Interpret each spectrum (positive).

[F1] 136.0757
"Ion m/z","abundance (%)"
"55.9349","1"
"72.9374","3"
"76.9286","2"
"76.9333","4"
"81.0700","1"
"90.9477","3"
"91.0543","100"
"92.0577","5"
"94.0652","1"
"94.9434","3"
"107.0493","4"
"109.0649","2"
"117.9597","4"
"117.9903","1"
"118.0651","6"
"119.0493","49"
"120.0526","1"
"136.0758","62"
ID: Ion formula C8H10NO+; adduct and structure open. Estimated probability 1.00. Observed at 59 s.
Fragment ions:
91.0543 C7H7+ (loss of CH3NO)
118.0651 C8H8N+ (loss of H2O)
119.0493 C8H7O+ (loss of NH3)
136.0758 C8H10NO+ precursor

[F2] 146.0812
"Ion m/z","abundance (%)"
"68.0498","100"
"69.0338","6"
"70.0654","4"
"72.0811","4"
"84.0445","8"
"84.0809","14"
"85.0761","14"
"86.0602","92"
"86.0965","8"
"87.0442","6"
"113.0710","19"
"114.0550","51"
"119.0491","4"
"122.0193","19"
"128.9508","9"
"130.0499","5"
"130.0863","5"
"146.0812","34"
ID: Ion C6H12NO3+, likely [M+H]+ of C6H11NO3; structure open. Estimated probability 0.84. Observed at 68 s.
Fragment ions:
68.0498 C4H6N+ (loss of C2H6O3)
69.0338 C4H5O+ (loss of C2H7NO2)
70.0654 C4H8N+ (loss of C2H4O3)
84.0445 C4H6NO+ (loss of C2H6O2)
84.0809 C5H10N+ (loss of CH2O3)
86.0602 C4H8NO+ (loss of C2H4O2)
87.0442 C4H7O2+ (loss of C2H5NO)
114.0550 C5H8NO2+ (loss of CH4O)
130.0499 C5H8NO3+ (loss of CH4)
146.0812 C6H12NO3+ precursor

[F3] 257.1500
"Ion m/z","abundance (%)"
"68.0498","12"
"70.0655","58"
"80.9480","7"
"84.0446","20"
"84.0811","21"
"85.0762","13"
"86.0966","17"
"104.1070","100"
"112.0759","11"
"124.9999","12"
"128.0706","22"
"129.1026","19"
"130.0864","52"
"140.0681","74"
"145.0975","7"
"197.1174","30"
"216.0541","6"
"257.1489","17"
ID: Ion formula C12H21N2O4+; adduct and structure open. This ion alone may not settle the call. Estimated probability 0.91. Observed at 61 s.
Fragment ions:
68.0498 C4H6N+
70.0655 C4H8N+
84.0446 C4H6NO+
84.0811 C5H10N+
85.0762 C4H9N2+
86.0966 C5H12N+
104.1070 C5H14NO+
112.0759 C6H10NO+
128.0706 C6H10NO2+
129.1026 C6H13N2O+
130.0864 C6H12NO2+
145.0975 C6H13N2O2+
197.1174 C11H17O3+ (loss of CH4N2O)
257.1489 C12H21N2O4+ precursor

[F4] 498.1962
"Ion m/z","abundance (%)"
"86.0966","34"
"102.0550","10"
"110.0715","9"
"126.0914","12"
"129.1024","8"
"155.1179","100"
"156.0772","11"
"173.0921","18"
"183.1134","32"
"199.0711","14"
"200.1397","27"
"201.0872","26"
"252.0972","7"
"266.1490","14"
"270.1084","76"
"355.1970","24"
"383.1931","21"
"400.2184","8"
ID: Ion C17H33N5O10P+, likely [M+H]+ of C17H32N5O10P; structure open. Estimated probability 0.92. Observed at 47 s.
Fragment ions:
86.0966 C5H12N+
102.0550 C4H8NO2+
110.0715 C5H8N3+
126.0914 C7H12NO+
129.1024 C6H13N2O+
155.1179 C8H15N2O+
156.0772 C6H10N3O2+
173.0921 C7H13N2O3+
183.1134 C9H15N2O2+
199.0711 C8H11N2O4+
200.1397 C9H18N3O2+
201.0872 C8H13N2O4+
252.0972 C11H14N3O4+
266.1490 C13H20N3O3+
270.1084 C11H16N3O5+
383.1931 C15H32N2O7P+
400.2184 C17H30N5O6+ (loss of H3PO4)

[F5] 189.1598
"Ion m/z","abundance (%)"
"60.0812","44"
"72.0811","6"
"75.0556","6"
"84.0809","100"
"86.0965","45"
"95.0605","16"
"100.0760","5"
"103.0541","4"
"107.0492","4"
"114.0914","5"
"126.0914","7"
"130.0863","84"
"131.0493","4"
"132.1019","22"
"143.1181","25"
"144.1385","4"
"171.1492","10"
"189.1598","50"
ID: Ion formula C9H21N2O2+; adduct and structure open. Estimated probability 1.00. Observed at 49 s.
Fragment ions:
60.0812 C3H10N+
72.0811 C4H10N+
75.0556 C2H7N2O+
84.0809 C5H10N+
86.0965 C5H12N+
95.0605 C5H7N2+ (loss of C4H14O2)
100.0760 C5H10NO+ (loss of C4H11NO)
103.0541 C8H7+ (loss of CH14N2O2)
114.0914 C6H12NO+ (loss of C3H9NO)
126.0914 C7H12NO+ (loss of C2H9NO)
130.0863 C6H12NO2+ (loss of C3H9N)
132.1019 C6H14NO2+ (loss of C3H7N)
143.1181 C7H15N2O+ (loss of C2H6O)
144.1385 C8H18NO+ (loss of CH3NO)
171.1492 C9H19N2O+ (loss of H2O)
189.1598 C9H21N2O2+ precursor

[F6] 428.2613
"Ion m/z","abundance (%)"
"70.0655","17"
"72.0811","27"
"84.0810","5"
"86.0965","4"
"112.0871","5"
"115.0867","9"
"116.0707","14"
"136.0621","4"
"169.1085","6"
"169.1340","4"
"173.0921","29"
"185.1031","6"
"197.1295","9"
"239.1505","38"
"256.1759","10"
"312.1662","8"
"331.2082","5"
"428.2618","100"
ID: Ion C18H34N7O5+, likely [M+H]+ of C18H33N7O5; structure open. Estimated probability 0.99. Observed at 67 s.
Fragment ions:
70.0655 C4H8N+
72.0811 C4H10N+
84.0810 C5H10N+
86.0965 C5H12N+
112.0871 C5H10N3+
115.0867 C5H11N2O+
116.0707 C5H10NO2+
136.0621 C5H6N5+
169.1085 C7H13N4O+
169.1340 C9H17N2O+
173.0921 C7H13N2O3+
185.1031 C7H13N4O2+
197.1295 C10H17N2O2+
239.1505 C11H19N4O2+
256.1759 C11H22N5O2+
312.1662 C13H22N5O4+
331.2082 C13H27N6O4+ (loss of C5H7NO)
428.2618 C18H34N7O5+ precursor
Chance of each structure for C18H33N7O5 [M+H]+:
17% CC(C)C(N)C(=O)NC(CCCNC(=N)N)C(=O)NCC(=O)N1CCCC1C(=O)O (in silico)
83% not listed

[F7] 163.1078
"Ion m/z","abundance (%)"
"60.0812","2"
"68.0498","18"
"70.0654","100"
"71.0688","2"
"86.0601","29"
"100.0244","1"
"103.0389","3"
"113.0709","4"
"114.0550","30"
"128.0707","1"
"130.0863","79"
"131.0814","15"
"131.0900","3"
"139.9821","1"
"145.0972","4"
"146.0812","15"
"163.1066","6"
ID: Ion formula C6H15N2O3+; adduct and structure open. Class: Carboxylic acids and derivatives. Possibly formed in the source. Estimated probability 1.00. Observed at 61 s.
Fragment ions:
68.0498 C4H6N+ (loss of C2H9NO3)
70.0654 C4H8N+ (loss of C2H7NO3)
86.0601 C4H8NO+ (loss of C2H7NO2)
113.0709 C5H9N2O+ (loss of CH6O2)
114.0550 C5H8NO2+ (loss of CH7NO)
131.0814 C5H11N2O2+ (loss of CH4O)
146.0812 C6H12NO3+ (loss of NH3)
163.1066 C6H15N2O3+ precursor

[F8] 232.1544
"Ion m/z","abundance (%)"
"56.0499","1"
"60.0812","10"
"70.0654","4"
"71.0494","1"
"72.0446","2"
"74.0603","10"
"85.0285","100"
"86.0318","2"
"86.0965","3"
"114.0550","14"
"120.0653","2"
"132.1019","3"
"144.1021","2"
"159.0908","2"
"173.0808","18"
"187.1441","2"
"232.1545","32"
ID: Lipid CAR 4:0 (C11H22NO4, [M]+), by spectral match. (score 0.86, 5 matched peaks). Observed at 50 s.
Fragment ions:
60.0812 C3H10N+
71.0494 C4H7O+
85.0285 C4H5O2+
144.1021 C7H14NO2+ (loss of C4H8O2)
173.0808 C8H13O4+ (loss of C3H9N)
232.1545 C11H22NO4+ precursor

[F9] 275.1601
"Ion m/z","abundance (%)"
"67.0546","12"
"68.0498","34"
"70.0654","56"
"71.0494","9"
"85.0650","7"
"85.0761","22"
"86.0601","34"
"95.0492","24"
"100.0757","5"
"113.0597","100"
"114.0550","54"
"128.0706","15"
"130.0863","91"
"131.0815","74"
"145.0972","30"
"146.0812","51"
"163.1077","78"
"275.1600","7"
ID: Ion C12H23N2O5+, likely [M+H]+ of C12H22N2O5; structure open. Class: Carboxylic acids and derivatives. Estimated probability 0.98. Observed at 61 s.
Fragment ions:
67.0546 C5H7+
68.0498 C4H6N+
70.0654 C4H8N+
71.0494 C4H7O+
85.0650 C5H9O+
85.0761 C4H9N2+
86.0601 C4H8NO+
95.0492 C6H7O+
100.0757 C5H10NO+
113.0597 C6H9O2+
114.0550 C5H8NO2+
128.0706 C6H10NO2+
130.0863 C6H12NO2+
131.0815 C5H11N2O2+
145.0972 C6H13N2O2+
146.0812 C6H12NO3+
163.1077 C6H15N2O3+
275.1600 C12H23N2O5+ precursor
Chance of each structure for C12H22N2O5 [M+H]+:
19% COC(=O)C(N)CCCN(O)C(=O)C=C(C)CCO (in silico)
81% not listed

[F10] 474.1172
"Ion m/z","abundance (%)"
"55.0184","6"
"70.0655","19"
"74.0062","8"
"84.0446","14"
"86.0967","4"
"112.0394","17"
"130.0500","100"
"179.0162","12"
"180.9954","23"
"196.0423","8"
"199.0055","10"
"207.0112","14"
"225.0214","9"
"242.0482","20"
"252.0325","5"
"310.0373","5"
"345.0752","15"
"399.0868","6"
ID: Ion C18H24N3O10S+, likely [M+H]+ of C18H23N3O10S; structure open. Estimated probability 0.93. Observed at 53 s.
Fragment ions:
55.0184 C3H3O+
70.0655 C4H8N+
74.0062 C2H4NS+
84.0446 C4H6NO+
86.0967 C5H12N+
112.0394 C5H6NO2+
130.0500 C5H8NO3+
179.0162 C9H7O2S+
180.9954 C8H5O3S+
196.0423 C9H10NO2S+
199.0055 C8H7O4S+
207.0112 C10H7O3S+
225.0214 C10H9O4S+
242.0482 C10H12NO4S+
252.0325 C11H10NO4S+
310.0373 C13H12NO6S+
345.0752 C13H17N2O7S+
399.0868 C16H19N2O8S+ (loss of C2H5NO2)
Chance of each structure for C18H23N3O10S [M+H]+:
12% NC(CCC(=O)NC(CSc1cc(CC(=O)O)cc(O)c1O)C(=O)NCC(=O)O)C(=O)O (in silico)
5% NC(CCC(=O)NC(CSc1cc(C(O)C(=O)O)ccc1O)C(=O)NCC(=O)O)C(=O)O (in silico)
83% not listed

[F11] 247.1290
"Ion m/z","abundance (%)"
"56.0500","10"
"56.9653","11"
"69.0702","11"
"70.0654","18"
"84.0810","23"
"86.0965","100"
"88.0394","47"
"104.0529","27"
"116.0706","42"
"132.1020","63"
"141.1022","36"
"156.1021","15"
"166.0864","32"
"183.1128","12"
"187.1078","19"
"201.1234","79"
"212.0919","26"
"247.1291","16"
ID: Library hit: aspartylleucine; C10H18N2O5; [M+H]+; CC(C)CC(NC(=O)C(N)CC(=O)O)C(=O)O. A positional isomer or stereoisomer could give the same spectrum. (Organic acids and derivatives / Carboxylic acids and derivatives). Observed at 52 s.
Fragment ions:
56.0500 C3H6N+
69.0702 C5H9+
70.0654 C4H8N+
84.0810 C5H10N+
86.0965 C5H12N+
88.0394 C3H6NO2+
116.0706 C5H10NO2+
132.1020 C6H14NO2+
141.1022 C7H13N2O+
156.1021 C8H14NO2+ (loss of C2H5NO3)
166.0864 C9H12NO2+ (loss of CH7NO3)
183.1128 C9H15N2O2+ (loss of CH2O2 + H2O)
187.1078 C8H15N2O3+ (loss of C2H4O2)
201.1234 C9H17N2O3+ (loss of CH2O2)
212.0919 C10H14NO4+ (loss of H2O + NH3)
247.1291 C10H19N2O5+ precursor

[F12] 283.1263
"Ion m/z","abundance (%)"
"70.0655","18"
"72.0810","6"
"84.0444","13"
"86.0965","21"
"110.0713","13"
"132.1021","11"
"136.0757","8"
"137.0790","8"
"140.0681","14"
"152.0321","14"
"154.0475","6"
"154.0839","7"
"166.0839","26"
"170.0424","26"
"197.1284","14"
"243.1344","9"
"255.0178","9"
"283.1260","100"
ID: Ion C11H20N2NaO5+, likely [M+Na]+ of C11H20N2O5; structure open. Estimated probability 0.96. Observed at 63 s.
Fragment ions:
70.0655 C4H8N+
72.0810 C4H10N+
84.0444 C4H6NO+
86.0965 C5H12N+
132.1021 C6H14NO2+
136.0757 C8H10NO+
140.0681 C5H11NNaO2+
152.0321 C5H7NNaO3+
154.0475 C5H9NNaO3+
154.0839 C6H13NNaO2+
166.0839 C7H13NNaO2+
170.0424 C5H9NNaO4+
197.1284 C10H17N2O2+ (loss of CH3NaO3)
243.1344 C11H19N2O4+ (loss of HNaO)
283.1260 C11H20N2NaO5+ precursor

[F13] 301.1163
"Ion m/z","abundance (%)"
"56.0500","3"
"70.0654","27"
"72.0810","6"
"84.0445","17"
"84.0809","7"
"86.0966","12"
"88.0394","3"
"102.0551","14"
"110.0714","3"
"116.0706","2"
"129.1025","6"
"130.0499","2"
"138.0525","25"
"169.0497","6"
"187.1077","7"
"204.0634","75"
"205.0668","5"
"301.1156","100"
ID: Ion C14H18N2NaO4+, likely [M+Na]+ of C14H18N2O4; structure open. Class: Carboxylic acids and derivatives. Estimated probability 0.98. Observed at 57 s.
Fragment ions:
70.0654 C4H8N+
72.0810 C4H10N+
84.0445 C4H6NO+
84.0809 C5H10N+
86.0966 C5H12N+
102.0551 C4H8NO2+
129.1025 C6H13N2O+
138.0525 C5H9NNaO2+
169.0497 C8H9O4+
187.1077 C8H15N2O3+
204.0634 C9H11NNaO3+ (loss of C5H7NO)
301.1156 C14H18N2NaO4+ precursor
Chance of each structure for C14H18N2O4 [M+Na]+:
15% prolyltyrosine, O=C(O)C(Cc1ccc(O)cc1)NC(=O)C1CCCN1
85% not listed

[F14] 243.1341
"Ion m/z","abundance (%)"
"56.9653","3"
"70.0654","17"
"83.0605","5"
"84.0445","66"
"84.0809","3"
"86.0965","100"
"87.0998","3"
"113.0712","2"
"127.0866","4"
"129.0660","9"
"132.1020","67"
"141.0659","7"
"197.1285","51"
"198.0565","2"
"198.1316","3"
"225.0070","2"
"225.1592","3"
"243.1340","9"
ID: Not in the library, but it fragments like Pyroglutamylvaline (CC(C)C(NC(=O)C1CCC(=O)N1)C(=O)O) offset by +14.0157 = +CH2. That gives C11H18N2O4 ([M+H]+). Suggests one more CH2 (methylated form or homolog). Treat the relationship as a lead only. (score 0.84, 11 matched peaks). Observed at 57 s.
Fragment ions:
70.0654 C4H8N+
84.0445 C4H6NO+
84.0809 C5H10N+
86.0965 C5H12N+
129.0660 C5H9N2O2+
132.1020 C6H14NO2+
197.1285 C10H17N2O2+ (loss of CH2O2)
243.1340 C11H19N2O4+ precursor

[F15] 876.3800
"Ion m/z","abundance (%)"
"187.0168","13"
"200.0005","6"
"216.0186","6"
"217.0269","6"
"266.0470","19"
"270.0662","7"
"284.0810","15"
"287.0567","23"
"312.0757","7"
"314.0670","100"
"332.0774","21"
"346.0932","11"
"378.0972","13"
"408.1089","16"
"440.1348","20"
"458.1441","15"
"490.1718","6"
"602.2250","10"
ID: Not annotated. Observed at 65 s.

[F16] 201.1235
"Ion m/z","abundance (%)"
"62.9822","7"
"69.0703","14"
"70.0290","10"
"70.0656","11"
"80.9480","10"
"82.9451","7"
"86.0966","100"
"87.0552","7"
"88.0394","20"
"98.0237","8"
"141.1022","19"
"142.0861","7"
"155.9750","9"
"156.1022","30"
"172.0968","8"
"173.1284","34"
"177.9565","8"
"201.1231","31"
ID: Ion formula C9H17N2O3+; adduct and structure open. Estimated probability 0.98. Observed at 50 s.
Fragment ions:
69.0703 C5H9+
70.0290 C3H4NO+
70.0656 C4H8N+
86.0966 C5H12N+
87.0552 C3H7N2O+
88.0394 C3H6NO2+
98.0237 C4H4NO2+
141.1022 C7H13N2O+ (loss of C2H4O2)
142.0861 C7H12NO2+ (loss of C2H5NO)
156.1022 C8H14NO2+ (loss of CH3NO)
172.0968 C8H14NO3+ (loss of CH3N)
173.1284 C8H17N2O2+ (loss of CO)
201.1231 C9H17N2O3+ precursor

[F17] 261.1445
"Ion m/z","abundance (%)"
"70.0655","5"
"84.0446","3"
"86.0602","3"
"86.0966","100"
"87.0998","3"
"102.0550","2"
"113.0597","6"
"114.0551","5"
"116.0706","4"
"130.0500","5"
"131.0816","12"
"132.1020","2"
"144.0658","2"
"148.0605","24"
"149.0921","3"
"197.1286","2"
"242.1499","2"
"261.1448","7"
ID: Formula C11H20N2O5, ion [M+H]+. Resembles Leu-Glu (C(CC(=O)O)C(NC(=O)C(N)CC(C)C)C(=O)O) but not peak for peak; possibly an isomer. The isomer Isoleucylglutamate (CCC(C)C(N)C(=O)NC(CCC(=O)O)C(=O)O) fits about as well. (Carboxylic acids and derivatives). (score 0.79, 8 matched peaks). Observed at 50 s.
Fragment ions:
70.0655 C4H8N+
84.0446 C4H6NO+
86.0966 C5H12N+
102.0550 C4H8NO2+
116.0706 C5H10NO2+
130.0500 C5H8NO3+
148.0605 C5H10NO4+
261.1448 C11H21N2O5+ precursor

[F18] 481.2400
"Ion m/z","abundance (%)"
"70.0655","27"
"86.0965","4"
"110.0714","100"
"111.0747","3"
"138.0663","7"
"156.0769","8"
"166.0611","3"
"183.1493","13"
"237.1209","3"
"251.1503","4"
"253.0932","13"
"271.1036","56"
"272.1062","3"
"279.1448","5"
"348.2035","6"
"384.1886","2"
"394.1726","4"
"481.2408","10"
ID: Ion C21H33N6O7+, likely [M+H]+ of C21H32N6O7; structure open. Class: Polypeptides. Estimated probability 1.00. Observed at 43 s.
Fragment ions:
70.0655 C4H8N+
110.0714 C5H8N3+
138.0663 C6H8N3O+
156.0769 C6H10N3O2+
183.1493 C10H19N2O+
251.1503 C12H19N4O2+
253.0932 C10H13N4O4+
271.1036 C10H15N4O5+
348.2035 C17H26N5O3+
394.1726 C17H24N5O6+ (loss of C4H9NO)
481.2408 C21H33N6O7+ precursor
Chance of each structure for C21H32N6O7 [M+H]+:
14% CC(C)CC(NC(=O)C1CCCN1)C(=O)NC(Cc1cnc[nH]1)C(=O)NC(CC(=O)O)C(=O)O (in silico)
6% CCC(C)C(NC(=O)C1CCCN1)C(=O)NC(Cc1cnc[nH]1)C(=O)NC(CC(=O)O)C(=O)O (in silico)
80% not listed

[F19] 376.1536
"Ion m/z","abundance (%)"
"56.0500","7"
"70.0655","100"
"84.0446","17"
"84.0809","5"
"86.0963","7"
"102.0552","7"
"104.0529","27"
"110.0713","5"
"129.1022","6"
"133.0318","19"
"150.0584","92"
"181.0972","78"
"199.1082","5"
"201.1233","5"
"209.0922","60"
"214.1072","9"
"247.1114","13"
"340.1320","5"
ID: Ion C15H26N3O6S+, likely [M+H]+ of C15H25N3O6S; structure open. Estimated probability 0.94. Observed at 48 s.
Fragment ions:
56.0500 C3H6N+
70.0655 C4H8N+
84.0446 C4H6NO+
84.0809 C5H10N+
86.0963 C5H12N+
102.0552 C4H8NO2+
104.0529 C4H10NS+
110.0713 C5H8N3+
129.1022 C6H13N2O+
133.0318 C5H9O2S+
150.0584 C5H12NO2S+
181.0972 C9H13N2O2+
199.1082 C9H15N2O3+
201.1233 C9H17N2O3+
209.0922 C10H13N2O3+
214.1072 C10H16NO4+
247.1114 C10H19N2O3S+
340.1320 C15H22N3O4S+ (loss of 2 H2O)
Chance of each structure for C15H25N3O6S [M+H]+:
11% Glu-Pro-Met, CSCCC(NC(=O)C1CCCN1C(=O)C(N)CCC(=O)O)C(=O)O
10% Glu-Met-Pro, CSCCC(NC(=O)C(N)CCC(=O)O)C(=O)N1CCCC1C(=O)O
79% not listed

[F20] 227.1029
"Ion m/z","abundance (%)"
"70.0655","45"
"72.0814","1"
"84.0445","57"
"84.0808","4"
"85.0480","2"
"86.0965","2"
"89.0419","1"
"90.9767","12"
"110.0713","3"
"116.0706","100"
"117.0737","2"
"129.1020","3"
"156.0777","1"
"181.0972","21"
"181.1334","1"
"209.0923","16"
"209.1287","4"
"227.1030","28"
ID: C10H14N2O4, seen as [M+H]+. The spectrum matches PyroGlu-Pro, O=C1CCC(C(=O)N2CCCC2C(=O)O)N1 (MSI level 2). Class: Carboxylic acids and derivatives. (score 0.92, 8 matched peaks). Observed at 48 s.
Fragment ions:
70.0655 C4H8N+ pyrrolinium (proline/pyrrolidine immonium)
84.0445 C4H6NO+ from *C1CCC(=O)N1
84.0808 C5H10N+
116.0706 C5H10NO2+
181.0972 C9H13N2O2+ (loss of CH2O2)
209.0923 C10H13N2O3+ (loss of H2O)
227.1030 C10H15N2O4+ precursor

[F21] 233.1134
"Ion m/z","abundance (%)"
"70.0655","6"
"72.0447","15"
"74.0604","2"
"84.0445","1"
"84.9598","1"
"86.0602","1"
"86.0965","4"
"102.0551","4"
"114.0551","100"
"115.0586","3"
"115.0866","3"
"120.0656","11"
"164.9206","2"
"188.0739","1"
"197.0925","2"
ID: Ion C9H17N2O5+, likely [M+H]+ of C9H16N2O5; structure open. Estimated probability 0.99. Observed at 43 s.
Fragment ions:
70.0655 C4H8N+
72.0447 C3H6NO+
114.0551 C5H8NO2+
120.0656 C4H10NO3+
Chance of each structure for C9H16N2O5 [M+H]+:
49% 2-(3-acetamidopropanoylamino)-3-hydroxybutanoic acid, CC(=O)NCCC(=O)NC(C(=O)O)C(C)O
51% not listed

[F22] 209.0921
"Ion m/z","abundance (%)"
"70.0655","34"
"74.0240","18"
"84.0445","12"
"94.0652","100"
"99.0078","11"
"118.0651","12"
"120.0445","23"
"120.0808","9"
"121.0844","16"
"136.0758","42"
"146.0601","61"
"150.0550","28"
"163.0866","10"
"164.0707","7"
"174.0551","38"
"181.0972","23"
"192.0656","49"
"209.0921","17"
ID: Putatively Kynurenine (C10H12N2O3, [M+H]+): Nc1ccccc1C(=O)CC(N)C(=O)O. Class: Organic oxygen compounds / Organooxygen compounds. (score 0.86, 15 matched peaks). Observed at 42 s.
Fragment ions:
74.0240 C2H4NO2+
94.0652 C6H8N+ from *c1ccccc1N
99.0078 C4H3O3+
118.0651 C8H8N+ (loss of C2H5NO3)
120.0445 C7H6NO+ from *C(=O)c1ccccc1N
136.0758 C8H10NO+ from *CC(=O)c1ccccc1N
146.0601 C9H8NO+ (loss of CH5NO2)
150.0550 C8H8NO2+ (loss of C2H5NO)
163.0866 C9H11N2O+ (loss of CH2O2)
164.0707 C9H10NO2+ (loss of CH3NO)
174.0551 C10H8NO2+ (loss of H2O + NH3)
192.0656 C10H10NO3+ (loss of NH3)
209.0921 C10H13N2O3+ precursor

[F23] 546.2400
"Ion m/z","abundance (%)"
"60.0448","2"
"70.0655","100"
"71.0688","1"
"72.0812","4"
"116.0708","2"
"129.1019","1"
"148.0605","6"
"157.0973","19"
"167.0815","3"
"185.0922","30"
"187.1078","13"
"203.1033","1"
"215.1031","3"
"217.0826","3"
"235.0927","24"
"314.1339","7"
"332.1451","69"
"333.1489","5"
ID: Ion C22H36N5O11+, likely [M+H]+ of C22H35N5O11; structure open. Class: Polypeptides. Estimated probability 0.96. Observed at 46 s.
Fragment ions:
70.0655 C4H8N+
148.0605 C5H10NO4+
157.0973 C7H13N2O2+
185.0922 C8H13N2O3+
187.1078 C8H15N2O3+
235.0927 C8H15N2O6+
314.1339 C13H20N3O6+
332.1451 C13H22N3O7+
Chance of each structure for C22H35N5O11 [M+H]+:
22% CC(C)C(NC(=O)C(N)CC(=O)O)C(=O)N1CCCC1C(=O)NC(CO)C(=O)NC(CCC(=O)O)C(=O)O (in silico)
78% not listed

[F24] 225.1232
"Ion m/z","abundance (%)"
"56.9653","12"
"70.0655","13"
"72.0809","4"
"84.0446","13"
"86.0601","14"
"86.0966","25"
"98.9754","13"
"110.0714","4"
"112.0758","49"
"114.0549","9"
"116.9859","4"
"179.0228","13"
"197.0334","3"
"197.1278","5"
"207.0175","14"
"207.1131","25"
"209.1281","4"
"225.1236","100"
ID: Ion formula C11H17N2O3+; adduct and structure open. Estimated probability 0.98. Observed at 65 s.
Fragment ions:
70.0655 C4H8N+
72.0809 C4H10N+
84.0446 C4H6NO+
86.0601 C4H8NO+
86.0966 C5H12N+
112.0758 C6H10NO+
114.0549 C5H8NO2+
197.1278 C10H17N2O2+ (loss of CO)
207.1131 C11H15N2O2+ (loss of H2O)
225.1236 C11H17N2O3+ precursor

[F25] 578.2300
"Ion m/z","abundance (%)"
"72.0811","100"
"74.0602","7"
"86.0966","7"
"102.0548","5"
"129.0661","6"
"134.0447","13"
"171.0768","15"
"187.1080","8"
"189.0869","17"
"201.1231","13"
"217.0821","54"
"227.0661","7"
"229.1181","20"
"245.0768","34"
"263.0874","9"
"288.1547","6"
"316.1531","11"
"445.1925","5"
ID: Ion C22H36N5O13+, likely [M+H]+ of C22H35N5O13; structure open. Class: Carboxylic acids and derivatives. Estimated probability 1.00. Observed at 38 s.
Fragment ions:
72.0811 C4H10N+
74.0602 C3H8NO+
86.0966 C5H12N+
102.0548 C4H8NO2+
129.0661 C5H9N2O2+
134.0447 C4H8NO4+
171.0768 C7H11N2O3+
187.1080 C8H15N2O3+
189.0869 C7H13N2O4+
201.1231 C9H17N2O3+
217.0821 C8H13N2O5+
227.0661 C9H11N2O5+
229.1181 C10H17N2O4+
245.0768 C9H13N2O6+
263.0874 C9H15N2O7+
288.1547 C12H22N3O5+
Chance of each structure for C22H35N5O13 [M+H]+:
13% CC(C)C(NC(=O)C(CC(=O)O)NC(=O)C(N)C(C)O)C(=O)NC(CCC(=O)O)C(=O)NC(CC(=O)O)C(=O)O (in silico)
3% CC(C)C(NC(=O)C(CCC(=O)O)NC(=O)C(N)CO)C(=O)NC(CCC(=O)O)C(=O)NC(CC(=O)O)C(=O)O (in silico)
84% not listed

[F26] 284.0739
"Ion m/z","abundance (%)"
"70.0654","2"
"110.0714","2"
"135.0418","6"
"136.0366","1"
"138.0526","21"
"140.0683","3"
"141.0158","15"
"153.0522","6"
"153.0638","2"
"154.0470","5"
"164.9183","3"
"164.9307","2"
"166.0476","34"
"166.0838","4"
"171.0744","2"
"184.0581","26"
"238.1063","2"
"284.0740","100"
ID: Ion C10H15NNaO7+, likely [M+Na]+ of C10H15NO7; structure open. Class: Carboxylic acids and derivatives. Estimated probability 0.95. Observed at 40 s.
Fragment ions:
70.0654 C4H8N+
135.0418 C6H8NaO2+
136.0366 C5H7NNaO2+
138.0526 C5H9NNaO2+
140.0683 C5H11NNaO2+
141.0158 C4H6NaO4+
153.0522 C6H10NaO3+
154.0470 C5H9NNaO3+
166.0476 C6H9NNaO3+
166.0838 C7H13NNaO2+
184.0581 C6H11NNaO4+
284.0740 C10H15NNaO7+ precursor
Chance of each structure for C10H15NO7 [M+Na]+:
49% 2-(3-carboxypropanoylamino)hexanedioic acid, O=C(O)CCCC(NC(=O)CCC(=O)O)C(=O)O
4% CC(=O)NC(CCOC(=O)CCC(=O)O)C(=O)O (in silico)
47% not listed

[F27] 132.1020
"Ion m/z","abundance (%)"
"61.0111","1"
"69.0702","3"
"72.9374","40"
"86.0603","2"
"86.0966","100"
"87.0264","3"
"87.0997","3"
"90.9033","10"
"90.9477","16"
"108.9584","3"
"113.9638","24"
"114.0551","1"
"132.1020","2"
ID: Ion C6H14NO2+, likely [M+H]+ of C6H13NO2; structure open. Estimated probability 0.95. Observed at 58 s.
Fragment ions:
86.0966 C5H12N+ (loss of CH2O2)
132.1020 C6H14NO2+ precursor
Chance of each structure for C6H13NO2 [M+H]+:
33% Leucine, CC(C)CC(N)C(=O)O
6% Isoleucine, CCC(C)C(N)C(=O)O
61% not listed

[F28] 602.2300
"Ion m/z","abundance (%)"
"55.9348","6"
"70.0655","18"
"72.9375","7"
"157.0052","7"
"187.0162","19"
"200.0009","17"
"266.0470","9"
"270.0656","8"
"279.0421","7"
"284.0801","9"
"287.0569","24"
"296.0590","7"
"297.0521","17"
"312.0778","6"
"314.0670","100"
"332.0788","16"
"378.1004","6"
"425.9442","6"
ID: Unknown. Observed at 63 s.

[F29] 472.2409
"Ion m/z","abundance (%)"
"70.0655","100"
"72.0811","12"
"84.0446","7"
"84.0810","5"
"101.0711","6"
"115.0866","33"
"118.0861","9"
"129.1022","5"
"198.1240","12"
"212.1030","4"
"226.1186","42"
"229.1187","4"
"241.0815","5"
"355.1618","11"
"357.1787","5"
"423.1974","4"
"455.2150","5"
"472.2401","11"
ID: Ion C20H34N5O8+, likely [M+H]+ of C20H33N5O8; structure open. Estimated probability 0.97. Observed at 49 s.
Fragment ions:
70.0655 C4H8N+
72.0811 C4H10N+
84.0446 C4H6NO+
84.0810 C5H10N+
101.0711 C4H9N2O+
115.0866 C5H11N2O+
118.0861 C5H12NO2+
129.1022 C6H13N2O+
198.1240 C9H16N3O2+
226.1186 C10H16N3O3+
229.1187 C10H17N2O4+
241.0815 C10H13N2O5+
355.1618 C15H23N4O6+
455.2150 C20H31N4O8+ (loss of NH3)
472.2401 C20H34N5O8+ precursor
Chance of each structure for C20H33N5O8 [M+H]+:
12% CC(C)C(NC(=O)C(CCC(=O)O)NC(=O)C(CCC(N)=O)NC(=O)C1CCCN1)C(=O)O (in silico)
88% not listed

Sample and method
Source: Escherichia coli
Instrument: Q Exactive
Preparation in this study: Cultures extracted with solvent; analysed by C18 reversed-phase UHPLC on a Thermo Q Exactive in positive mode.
Method: C18 RP-UHPLC positive, Q Exactive
Title: cheese cultures - Jan 2018
MassIVE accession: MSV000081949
